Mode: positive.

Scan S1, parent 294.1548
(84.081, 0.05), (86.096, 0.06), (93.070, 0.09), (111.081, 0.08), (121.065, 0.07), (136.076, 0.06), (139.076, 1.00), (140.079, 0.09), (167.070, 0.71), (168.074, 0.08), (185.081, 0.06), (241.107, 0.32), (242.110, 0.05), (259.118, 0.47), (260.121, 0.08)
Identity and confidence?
Composition C12H24NO7+; not identified further. Retention 129 s.
Fragment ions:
93.070: C7H9+
111.081: C7H11O+
121.065: C8H9O+
139.076: C8H11O2+
167.070: C9H11O3+
185.081: C9H13O4+
241.107: C12H17O5+
259.118: C12H19O6+

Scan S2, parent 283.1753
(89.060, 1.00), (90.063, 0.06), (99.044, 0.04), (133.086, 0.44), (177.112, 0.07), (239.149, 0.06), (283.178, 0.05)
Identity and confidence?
Composition C12H27O7+; not identified further. Class: Organooxygen compounds. Retention 108 s.
Fragment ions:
89.060: C4H9O2+
99.044: C5H7O2+
133.086: C6H13O3+
177.112: C8H17O4+
239.149: C10H23O6+
283.178: C12H27O7+ (precursor)

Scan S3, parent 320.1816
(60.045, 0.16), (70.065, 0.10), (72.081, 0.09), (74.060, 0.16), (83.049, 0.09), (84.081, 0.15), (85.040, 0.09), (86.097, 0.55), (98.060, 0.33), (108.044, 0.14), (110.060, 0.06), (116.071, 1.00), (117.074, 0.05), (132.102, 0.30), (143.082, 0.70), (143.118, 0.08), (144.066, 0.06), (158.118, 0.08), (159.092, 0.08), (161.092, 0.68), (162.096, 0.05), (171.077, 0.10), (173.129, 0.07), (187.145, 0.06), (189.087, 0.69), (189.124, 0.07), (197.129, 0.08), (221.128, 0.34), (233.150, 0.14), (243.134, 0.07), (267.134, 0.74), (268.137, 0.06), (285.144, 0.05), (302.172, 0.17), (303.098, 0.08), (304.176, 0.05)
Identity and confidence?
Ion C13H26N3O6+, likely [M+H]+ of C13H25N3O6; structure open. Class: Carboxylic acids and derivatives. Retention 47 s.
Possible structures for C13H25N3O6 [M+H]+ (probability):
Ser-Thr-Ile, CCC(C)C(NC(=O)C(NC(=O)C(N)CO)C(C)O)C(=O)O (11%)
Ser-Thr-Leu, CC(C)CC(NC(=O)C(NC(=O)C(N)CO)C(C)O)C(=O)O (9%)
not listed (80%)
Fragment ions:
60.045: C2H6NO+
70.065: C4H8N+
72.081: C4H10N+
74.060: C3H8NO+
83.049: C5H7O+
84.081: C5H10N+
85.040: C3H5N2O+
86.097: C5H12N+
98.060: C5H8NO+
108.044: C6H6NO+
110.060: C6H8NO+
116.071: C5H10NO2+
132.102: C6H14NO2+
143.082: C6H11N2O2+
143.118: C7H15N2O+
144.066: C6H10NO3+
158.118: C8H16NO2+
159.092: C10H11N2+
161.092: C6H13N2O3+
171.077: C7H11N2O3+
173.129: C8H17N2O2+
187.145: C9H19N2O2+
189.087: C7H13N2O4+
189.124: C8H17N2O3+
197.129: C10H17N2O2+
221.128: C12H17N2O2+
233.150: C10H21N2O4+
243.134: C11H19N2O4+
267.134: C13H19N2O4+
285.144: C13H21N2O5+
302.172: C13H24N3O5+

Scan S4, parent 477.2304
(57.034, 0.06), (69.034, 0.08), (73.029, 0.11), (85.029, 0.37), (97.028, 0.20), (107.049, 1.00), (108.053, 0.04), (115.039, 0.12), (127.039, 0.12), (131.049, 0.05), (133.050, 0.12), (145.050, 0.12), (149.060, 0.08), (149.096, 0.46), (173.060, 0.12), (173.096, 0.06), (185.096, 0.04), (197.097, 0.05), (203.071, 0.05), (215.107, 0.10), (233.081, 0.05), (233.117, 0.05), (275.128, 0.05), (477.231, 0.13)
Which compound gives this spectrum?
Composition C20H38NaO11+; not identified further. This ion alone may not settle the call. Retention 148 s.
Fragment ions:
57.034: C3H5O+
69.034: C4H5O+
73.029: C3H5O2+
85.029: C4H5O2+
97.028: C5H5O2+
107.049: C7H7O+
115.039: C5H7O3+
127.039: C6H7O3+
131.049: C9H7O+
133.050: C5H9O4+
145.050: C6H9O4+
149.060: C9H9O2+
149.096: C10H13O+
173.060: C11H9O2+
173.096: C12H13O+
185.096: C13H13O+
197.097: C14H13O+
203.071: C12H11O3+
215.107: C14H15O2+
233.081: C13H13O4+
233.117: C14H17O3+
477.231: C20H38NaO11+ (precursor)

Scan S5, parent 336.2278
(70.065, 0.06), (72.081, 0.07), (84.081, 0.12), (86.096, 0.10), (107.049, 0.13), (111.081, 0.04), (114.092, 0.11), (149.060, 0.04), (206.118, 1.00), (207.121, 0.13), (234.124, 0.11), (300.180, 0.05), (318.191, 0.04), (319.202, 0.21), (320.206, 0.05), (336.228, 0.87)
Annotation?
Ion C18H30N3O3+, likely [M+H]+ of C18H29N3O3; structure open. Class: Phenols. Retention 129 s.
Possible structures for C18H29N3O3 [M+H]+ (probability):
CC(=O)NCCCCNCCCNC(=O)CCc1ccc(O)cc1 (in silico) (20%)
not listed (80%)
Fragment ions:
70.065: C4H8N+
72.081: C4H10N+
84.081: C5H10N+
86.096: C5H12N+
107.049: C7H7O+
111.081: C7H11O+
114.092: C6H12NO+
149.060: C9H9O2+
206.118: C12H16NO2+
234.124: C12H16N3O2+
319.202: C18H27N2O3+
336.228: C18H30N3O3+ (precursor)

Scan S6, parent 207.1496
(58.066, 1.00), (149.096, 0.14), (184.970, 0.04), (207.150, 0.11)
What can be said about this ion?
Ion C12H19N2O+, likely [M+H]+ of C12H18N2O; structure open. Retention 100 s.
Fragment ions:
58.066: C3H8N+
149.096: C10H13O+
207.150: C12H19N2O+ (precursor)

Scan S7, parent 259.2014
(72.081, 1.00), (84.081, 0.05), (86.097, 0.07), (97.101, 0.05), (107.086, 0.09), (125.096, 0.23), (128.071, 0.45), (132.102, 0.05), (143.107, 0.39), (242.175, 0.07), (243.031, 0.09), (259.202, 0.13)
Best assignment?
Ion C13H27N2O3+, likely [M+H]+ of C13H26N2O3; structure open. Retention 56 s.
Possible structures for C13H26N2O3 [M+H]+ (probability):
NCCCCNC(=O)CCCCCCCC(=O)O (in silico) (15%)
not listed (85%)
Fragment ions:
72.081: C4H10N+
84.081: C5H10N+
86.097: C5H12N+
97.101: C7H13+
107.086: C8H11+
125.096: C8H13O+
128.071: C6H10NO2+
132.102: C6H14NO2+
143.107: C8H15O2+
242.175: C13H24NO3+
259.202: C13H27N2O3+ (precursor)

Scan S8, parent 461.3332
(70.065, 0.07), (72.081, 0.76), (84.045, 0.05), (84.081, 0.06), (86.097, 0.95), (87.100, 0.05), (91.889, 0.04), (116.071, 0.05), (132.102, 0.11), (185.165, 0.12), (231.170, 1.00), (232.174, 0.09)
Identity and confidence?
Composition C22H45N4O6+; not identified further. Class: Carboxylic acids and derivatives. Retention 55 s.
Fragment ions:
70.065: C4H8N+
72.081: C4H10N+
84.045: C4H6NO+
84.081: C5H10N+
86.097: C5H12N+
116.071: C5H10NO2+
132.102: C6H14NO2+
185.165: C10H21N2O+
231.170: C11H23N2O3+

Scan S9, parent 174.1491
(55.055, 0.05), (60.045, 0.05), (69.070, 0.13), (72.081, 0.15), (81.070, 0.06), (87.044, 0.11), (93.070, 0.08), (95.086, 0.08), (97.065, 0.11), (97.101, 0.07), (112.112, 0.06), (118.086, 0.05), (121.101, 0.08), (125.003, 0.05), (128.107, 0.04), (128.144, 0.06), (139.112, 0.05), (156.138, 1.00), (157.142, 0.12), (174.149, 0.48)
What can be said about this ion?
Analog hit: Allyl hexanoate | C=CCOC(=O)CCCCC | [M+H]+ | delta +17.0265 | +H3N. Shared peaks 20, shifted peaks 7. That gives C9H20NO2+. Treat the relationship as a lead only. Retention 125 s.
Fragment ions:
55.055: C4H7+
60.045: C2H6NO+
69.070: C5H9+
72.081: C4H10N+
81.070: C6H9+
87.044: C4H7O2+
93.070: C7H9+
95.086: C7H11+
97.065: C6H9O+
97.101: C7H13+
112.112: C7H14N+
118.086: C5H12NO2+
121.101: C9H13+
128.107: C7H14NO+
128.144: C8H18N+
139.112: C9H15O+
156.138: C9H18NO+
174.149: C9H20NO2+ (precursor)

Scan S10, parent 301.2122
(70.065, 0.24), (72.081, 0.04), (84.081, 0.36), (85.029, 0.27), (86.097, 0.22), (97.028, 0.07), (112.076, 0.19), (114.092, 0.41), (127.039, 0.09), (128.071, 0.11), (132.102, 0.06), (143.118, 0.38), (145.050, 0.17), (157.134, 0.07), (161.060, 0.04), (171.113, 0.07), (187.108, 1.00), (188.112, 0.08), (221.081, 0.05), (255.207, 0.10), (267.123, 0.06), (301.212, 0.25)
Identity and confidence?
Tentative composition C15H29N2O4+. Retention 152 s.
Fragment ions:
70.065: C4H8N+
72.081: C4H10N+
84.081: C5H10N+
85.029: C4H5O2+
86.097: C5H12N+
97.028: C5H5O2+
112.076: C6H10NO+
114.092: C6H12NO+
127.039: C6H7O3+
128.071: C6H10NO2+
132.102: C6H14NO2+
143.118: C7H15N2O+
145.050: C6H9O4+
157.134: C8H17N2O+
161.060: C10H9O2+
171.113: C8H15N2O2+
187.108: C8H15N2O3+
255.207: C14H27N2O2+
301.212: C15H29N2O4+ (precursor)

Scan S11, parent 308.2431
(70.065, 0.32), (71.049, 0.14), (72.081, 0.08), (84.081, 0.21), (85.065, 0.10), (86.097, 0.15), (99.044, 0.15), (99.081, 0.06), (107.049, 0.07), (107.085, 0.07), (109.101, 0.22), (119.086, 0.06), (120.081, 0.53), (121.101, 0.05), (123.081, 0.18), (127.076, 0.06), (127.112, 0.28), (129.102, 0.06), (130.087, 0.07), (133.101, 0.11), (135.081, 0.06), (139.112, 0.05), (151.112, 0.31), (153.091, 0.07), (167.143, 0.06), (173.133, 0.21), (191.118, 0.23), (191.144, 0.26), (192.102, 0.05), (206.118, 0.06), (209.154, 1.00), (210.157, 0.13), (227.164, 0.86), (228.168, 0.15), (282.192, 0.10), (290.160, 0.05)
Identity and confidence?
Composition C15H34NO5+; not identified further. Retention 66 s.
Fragment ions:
71.049: C4H7O+
85.065: C5H9O+
99.044: C5H7O2+
99.081: C6H11O+
107.049: C7H7O+
107.085: C8H11+
109.101: C8H13+
119.086: C9H11+
121.101: C9H13+
123.081: C8H11O+
127.076: C7H11O2+
127.112: C8H15O+
133.101: C10H13+
135.081: C9H11O+
139.112: C9H15O+
151.112: C10H15O+
153.091: C9H13O2+
167.143: C11H19O+
191.144: C13H19O+
209.154: C13H21O2+
227.164: C13H23O3+

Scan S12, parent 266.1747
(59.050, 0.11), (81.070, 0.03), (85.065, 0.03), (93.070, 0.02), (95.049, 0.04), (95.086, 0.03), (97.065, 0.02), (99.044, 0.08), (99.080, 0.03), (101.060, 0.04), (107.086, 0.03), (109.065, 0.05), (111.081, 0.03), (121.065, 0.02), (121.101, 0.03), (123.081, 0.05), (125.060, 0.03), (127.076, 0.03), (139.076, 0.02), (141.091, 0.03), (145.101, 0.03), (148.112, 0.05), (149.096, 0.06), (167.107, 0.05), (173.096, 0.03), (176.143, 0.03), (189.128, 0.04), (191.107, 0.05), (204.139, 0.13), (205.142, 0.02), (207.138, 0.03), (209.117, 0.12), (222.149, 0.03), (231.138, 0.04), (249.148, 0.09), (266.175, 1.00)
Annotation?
Composition C15H24NO3+; not identified further. Retention 139 s.
Fragment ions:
59.050: C3H7O+
81.070: C6H9+
85.065: C5H9O+
93.070: C7H9+
95.049: C6H7O+
95.086: C7H11+
97.065: C6H9O+
99.044: C5H7O2+
99.080: C6H11O+
101.060: C5H9O2+
107.086: C8H11+
109.065: C7H9O+
111.081: C7H11O+
121.065: C8H9O+
121.101: C9H13+
123.081: C8H11O+
125.060: C7H9O2+
127.076: C7H11O2+
139.076: C8H11O2+
141.091: C8H13O2+
145.101: C11H13+
148.112: C10H14N+
149.096: C10H13O+
167.107: C10H15O2+
173.096: C12H13O+
176.143: C12H18N+
189.128: C13H17O+
191.107: C12H15O2+
204.139: C13H18NO+
207.138: C13H19O2+
209.117: C12H17O3+
222.149: C13H20NO2+
231.138: C15H19O2+
249.148: C15H21O3+
266.175: C15H24NO3+ (precursor)

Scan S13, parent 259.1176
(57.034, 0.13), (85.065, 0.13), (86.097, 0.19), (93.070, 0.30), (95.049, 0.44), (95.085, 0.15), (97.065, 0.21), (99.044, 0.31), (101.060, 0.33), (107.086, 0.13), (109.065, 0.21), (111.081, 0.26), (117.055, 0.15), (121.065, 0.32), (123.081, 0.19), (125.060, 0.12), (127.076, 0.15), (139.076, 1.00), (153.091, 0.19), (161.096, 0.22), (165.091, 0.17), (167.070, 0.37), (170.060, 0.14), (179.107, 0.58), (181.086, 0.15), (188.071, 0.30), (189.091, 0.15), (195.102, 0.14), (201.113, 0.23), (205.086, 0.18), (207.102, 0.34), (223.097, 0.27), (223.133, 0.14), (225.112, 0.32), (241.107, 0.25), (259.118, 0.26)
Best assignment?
Formula only (level 4): ion C12H19O6+; adduct uncertain. Retention 130 s.
Fragment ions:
57.034: C3H5O+
85.065: C5H9O+
93.070: C7H9+
95.049: C6H7O+
95.085: C7H11+
97.065: C6H9O+
99.044: C5H7O2+
101.060: C5H9O2+
107.086: C8H11+
109.065: C7H9O+
111.081: C7H11O+
117.055: C5H9O3+
121.065: C8H9O+
123.081: C8H11O+
125.060: C7H9O2+
127.076: C7H11O2+
139.076: C8H11O2+
153.091: C9H13O2+
161.096: C11H13O+
165.091: C10H13O2+
167.070: C9H11O3+
179.107: C11H15O2+
181.086: C10H13O3+
195.102: C11H15O3+
201.113: C10H17O4+
205.086: C12H13O3+
223.097: C12H15O4+
241.107: C12H17O5+
259.118: C12H19O6+ (precursor)

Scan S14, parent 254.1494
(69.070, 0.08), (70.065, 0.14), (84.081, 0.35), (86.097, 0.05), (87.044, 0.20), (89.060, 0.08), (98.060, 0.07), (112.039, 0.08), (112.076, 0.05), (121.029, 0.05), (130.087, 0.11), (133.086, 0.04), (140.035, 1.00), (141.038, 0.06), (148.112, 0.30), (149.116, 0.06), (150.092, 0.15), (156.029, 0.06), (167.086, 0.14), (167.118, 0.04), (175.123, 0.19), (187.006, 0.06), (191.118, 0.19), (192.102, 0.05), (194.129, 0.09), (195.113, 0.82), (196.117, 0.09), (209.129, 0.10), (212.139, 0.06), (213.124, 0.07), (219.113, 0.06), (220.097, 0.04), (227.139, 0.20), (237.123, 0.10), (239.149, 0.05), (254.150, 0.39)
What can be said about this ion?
Tentative composition C12H20N3O3+. Retention 48 s.
Fragment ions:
69.070: C5H9+
70.065: C4H8N+
84.081: C5H10N+
86.097: C5H12N+
87.044: C4H7O2+
98.060: C5H8NO+
112.039: C5H6NO2+
112.076: C6H10NO+
121.029: C7H5O2+
130.087: C6H12NO2+
140.035: C6H6NO3+
148.112: C10H14N+
150.092: C9H12NO+
167.118: C9H15N2O+
175.123: C11H15N2+
191.118: C11H15N2O+
192.102: C11H14NO2+
194.129: C10H16N3O+
195.113: C10H15N2O2+
209.129: C11H17N2O2+
212.139: C10H18N3O2+
213.124: C10H17N2O3+
219.113: C12H15N2O2+
227.139: C11H19N2O3+
237.123: C12H17N2O3+
254.150: C12H20N3O3+ (precursor)

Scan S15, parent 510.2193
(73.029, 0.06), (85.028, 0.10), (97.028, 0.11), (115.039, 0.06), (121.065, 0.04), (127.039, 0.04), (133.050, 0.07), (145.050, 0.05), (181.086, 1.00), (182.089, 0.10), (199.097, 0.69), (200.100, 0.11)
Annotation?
Ion C21H36NO13+, likely [M+NH4]+ of C21H32O13; structure open. Retention 88 s.
Fragment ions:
73.029: C3H5O2+
85.028: C4H5O2+
97.028: C5H5O2+
115.039: C5H7O3+
121.065: C8H9O+
127.039: C6H7O3+
133.050: C5H9O4+
145.050: C6H9O4+
181.086: C10H13O3+
199.097: C10H15O4+

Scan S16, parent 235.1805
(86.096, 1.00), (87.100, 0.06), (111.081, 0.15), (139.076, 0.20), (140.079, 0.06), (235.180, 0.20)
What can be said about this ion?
Ion C14H23N2O+, likely [M+H]+ of C14H22N2O; structure open. Retention 138 s.
Fragment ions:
86.096: C5H12N+
111.081: C7H11O+
235.180: C14H23N2O+ (precursor)

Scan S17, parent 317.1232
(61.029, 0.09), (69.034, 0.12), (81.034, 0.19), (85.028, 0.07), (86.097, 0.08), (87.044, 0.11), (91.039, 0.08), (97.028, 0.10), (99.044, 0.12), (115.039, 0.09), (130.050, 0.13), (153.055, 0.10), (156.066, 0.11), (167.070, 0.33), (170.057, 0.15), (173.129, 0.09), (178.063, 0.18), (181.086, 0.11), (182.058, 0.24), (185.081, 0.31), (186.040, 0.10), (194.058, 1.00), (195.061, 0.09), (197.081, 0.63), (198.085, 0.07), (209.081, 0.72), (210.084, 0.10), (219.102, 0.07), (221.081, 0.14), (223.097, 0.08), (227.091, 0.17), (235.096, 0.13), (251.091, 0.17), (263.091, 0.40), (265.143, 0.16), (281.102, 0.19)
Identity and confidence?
Ion C14H21O8+, likely [M+H]+ of C14H20O8; structure open. Retention 132 s.
Fragment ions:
61.029: C2H5O2+
69.034: C4H5O+
81.034: C5H5O+
85.028: C4H5O2+
87.044: C4H7O2+
91.039: C3H7O3+
97.028: C5H5O2+
99.044: C5H7O2+
115.039: C5H7O3+
153.055: C8H9O3+
167.070: C9H11O3+
170.057: C8H10O4+•
178.063: C10H10O3+•
181.086: C10H13O3+
182.058: C9H10O4+•
185.081: C9H13O4+
194.058: C10H10O4+•
197.081: C10H13O4+
209.081: C11H13O4+
219.102: C13H15O3+
221.081: C12H13O4+
223.097: C12H15O4+
227.091: C11H15O5+
235.096: C13H15O4+
251.091: C13H15O5+
263.091: C14H15O5+
281.102: C14H17O6+

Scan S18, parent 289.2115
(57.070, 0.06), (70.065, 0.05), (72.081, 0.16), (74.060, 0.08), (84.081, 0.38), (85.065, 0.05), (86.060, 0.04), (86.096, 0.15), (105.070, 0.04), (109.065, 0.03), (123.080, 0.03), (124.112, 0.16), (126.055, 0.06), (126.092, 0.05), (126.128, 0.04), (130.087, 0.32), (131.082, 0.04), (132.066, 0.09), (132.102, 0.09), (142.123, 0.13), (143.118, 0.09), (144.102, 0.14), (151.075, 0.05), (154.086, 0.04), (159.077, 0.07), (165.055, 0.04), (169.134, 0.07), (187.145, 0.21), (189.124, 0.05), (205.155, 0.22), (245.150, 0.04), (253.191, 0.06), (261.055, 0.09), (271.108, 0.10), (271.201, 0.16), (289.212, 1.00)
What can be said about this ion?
Ion C14H29N2O4+, likely [M+H]+ of C14H28N2O4; structure open. Retention 68 s.
Fragment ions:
57.070: C4H9+
70.065: C4H8N+
72.081: C4H10N+
74.060: C3H8NO+
84.081: C5H10N+
85.065: C5H9O+
86.060: C4H8NO+
86.096: C5H12N+
105.070: C8H9+
109.065: C7H9O+
123.080: C8H11O+
124.112: C8H14N+
126.055: C6H8NO2+
126.092: C7H12NO+
126.128: C8H16N+
130.087: C6H12NO2+
131.082: C5H11N2O2+
132.066: C5H10NO3+
132.102: C6H14NO2+
142.123: C8H16NO+
143.118: C7H15N2O+
144.102: C7H14NO2+
151.075: C9H11O2+
154.086: C8H12NO2+
159.077: C6H11N2O3+
169.134: C9H17N2O+
187.145: C9H19N2O2+
189.124: C8H17N2O3+
205.155: C9H21N2O3+
245.150: C11H21N2O4+
253.191: C14H25N2O2+
271.201: C14H27N2O3+
289.212: C14H29N2O4+ (precursor)

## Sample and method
Species: Homo sapiens
Instrument: Q Exactive
Study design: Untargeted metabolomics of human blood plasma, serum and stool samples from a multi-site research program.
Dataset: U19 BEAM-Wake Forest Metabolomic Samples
